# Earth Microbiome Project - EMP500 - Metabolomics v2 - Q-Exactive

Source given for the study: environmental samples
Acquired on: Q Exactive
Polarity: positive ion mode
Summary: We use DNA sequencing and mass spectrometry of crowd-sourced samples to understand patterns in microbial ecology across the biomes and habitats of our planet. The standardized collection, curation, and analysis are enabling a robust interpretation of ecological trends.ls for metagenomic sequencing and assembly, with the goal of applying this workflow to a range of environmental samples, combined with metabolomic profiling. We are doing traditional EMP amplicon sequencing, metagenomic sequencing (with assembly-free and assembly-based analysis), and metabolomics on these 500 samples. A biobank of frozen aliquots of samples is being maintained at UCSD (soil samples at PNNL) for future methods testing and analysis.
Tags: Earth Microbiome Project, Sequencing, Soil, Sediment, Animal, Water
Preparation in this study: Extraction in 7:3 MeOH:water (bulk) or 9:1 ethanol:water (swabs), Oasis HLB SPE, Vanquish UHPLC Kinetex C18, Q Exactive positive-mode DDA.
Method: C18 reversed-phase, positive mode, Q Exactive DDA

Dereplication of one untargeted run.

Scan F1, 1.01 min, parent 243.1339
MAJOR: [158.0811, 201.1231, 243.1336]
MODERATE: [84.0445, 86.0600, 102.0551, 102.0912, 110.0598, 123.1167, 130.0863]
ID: C11H19N2O4+; most likely C11H18N2O4 as [M+H]+. No structure assigned.
Chance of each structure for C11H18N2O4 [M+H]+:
UNII-73HDP58ZFK, CC(=O)N(O)CCCCCN1C(=O)CCC1=O: 10%
not listed: 90%
Assigned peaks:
243.1336 = precursor
201.1231 = C9H17N2O3+ (loss of C2H2O)
158.0811 = C7H12NO3+ (loss of C4H7NO)
130.0863 = C6H12NO2+ (loss of C5H7NO2)
123.1167 = C9H15+ (loss of C2H4N2O4)
110.0598 = C6H8NO+ (loss of C5H11NO3)
102.0912 = C5H12NO+ (loss of C6H7NO3)
102.0551 = C4H8NO2+ (loss of C7H11NO2)
86.0600 = C4H8NO+ (loss of C7H11NO3)
84.0445 = C4H6NO+ (loss of C7H13NO3)

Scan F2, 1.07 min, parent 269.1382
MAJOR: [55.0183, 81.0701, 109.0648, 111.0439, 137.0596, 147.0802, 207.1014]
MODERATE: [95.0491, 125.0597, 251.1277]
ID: Ion formula C14H21O5+; adduct and structure open.
Assigned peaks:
251.1277 = C14H19O4+ (loss of H2O)
207.1014 = C12H15O3+ (loss of C2H6O2)
147.0802 = C10H11O+ (loss of C4H10O4)
137.0596 = C8H9O2+ (loss of C6H12O3)
125.0597 = C7H9O2+ (loss of C7H12O3)
111.0439 = C6H7O2+ (loss of C8H14O3)
109.0648 = C7H9O+ (loss of C7H12O4)
95.0491 = C6H7O+ (loss of C8H14O4)
81.0701 = C6H9+ (loss of C8H12O5)
55.0183 = C3H3O+

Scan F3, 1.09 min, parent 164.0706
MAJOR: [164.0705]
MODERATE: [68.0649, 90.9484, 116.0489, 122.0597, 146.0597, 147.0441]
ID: C9H10NO2+; most likely C9H9NO2 as [M+H]+. No structure assigned.
Chance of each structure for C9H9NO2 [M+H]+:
6-hydroxy-8,8a-dihydro-1H-quinolin-2-one, O=C1C=CC2=CC(O)=CCC2N1: 12%
furo[2,3-d]oxepin-2-ylmethanamine, NCc1cc2c(o1)C=COC=C2: 8%
9,9a-dihydro-1H-quinolizine-2,6-dione, O=C1C=CN2C(=O)C=CCC2C1: 8%
3-(1-aminoethenyl)benzoic acid, C=C(N)c1cccc(C(=O)O)c1: 4%
not listed: 68%
Assigned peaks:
164.0705 = precursor
147.0441 = C9H7O2+ (loss of NH3)
146.0597 = C9H8NO+ (loss of H2O)
122.0597 = C7H8NO+ (loss of C2H2O)
116.0489 = C8H6N+ (loss of CH4O2)
